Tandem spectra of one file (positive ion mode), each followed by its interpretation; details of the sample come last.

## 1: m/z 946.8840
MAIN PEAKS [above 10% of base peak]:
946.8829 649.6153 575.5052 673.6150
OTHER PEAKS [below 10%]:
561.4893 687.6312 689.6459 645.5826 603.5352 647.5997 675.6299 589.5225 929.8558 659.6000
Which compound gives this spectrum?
Lipid: TG 57:2 (C60H112O6, [M+NH4]+). Sum composition; the individual chains are not resolved. Retention time: 672 s.
Peak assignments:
561.4893 = C36H65O4+
575.5052 = C37H67O4+
603.5352 = C39H71O4+
645.5826 = C42H77O4+
647.5997 = C42H79O4+
649.6153 = C42H81O4+
673.6150 = C44H81O4+
675.6299 = C44H83O4+
687.6312 = C45H83O4+
689.6459 = C45H85O4+
946.8829 = precursor

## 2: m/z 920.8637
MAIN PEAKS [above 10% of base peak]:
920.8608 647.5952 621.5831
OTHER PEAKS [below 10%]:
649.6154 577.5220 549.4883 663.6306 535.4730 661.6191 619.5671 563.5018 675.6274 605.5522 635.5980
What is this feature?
triacylglycerol; TG 55:1; C58H110O6; [M+NH4]+. Retention time: 670 s.
Peak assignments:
535.4730 = C34H63O4+
549.4883 = C35H65O4+
563.5018 = C36H67O4+
577.5220 = C37H69O4+
605.5522 = C39H73O4+
619.5671 = C40H75O4+
621.5831 = C40H77O4+
635.5980 = C41H79O4+
647.5952 = C42H79O4+
649.6154 = C42H81O4+
663.6306 = C43H83O4+
675.6274 = C44H83O4+
920.8608 = precursor

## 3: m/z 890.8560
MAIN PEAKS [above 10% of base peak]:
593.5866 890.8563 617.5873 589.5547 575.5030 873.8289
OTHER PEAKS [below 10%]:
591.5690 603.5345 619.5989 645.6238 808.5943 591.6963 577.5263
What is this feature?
Ion formula probably C57H112NO5+. Retention time: 674 s.
Peak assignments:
589.5547 = C39H73O3+
591.5690 = C39H75O3+
593.5866 = C39H77O3+
617.5873 = C41H77O3+
873.8289 = C57H109O5+ (NH3 lost)
890.8563 = precursor

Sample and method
Source: Rattus norvegicus
Sample: treatment: untrained control; method: RP LC-QTOF; strain: high capacity runner (HCR); sex: Male; material: plasma; time: 14 week of age
Data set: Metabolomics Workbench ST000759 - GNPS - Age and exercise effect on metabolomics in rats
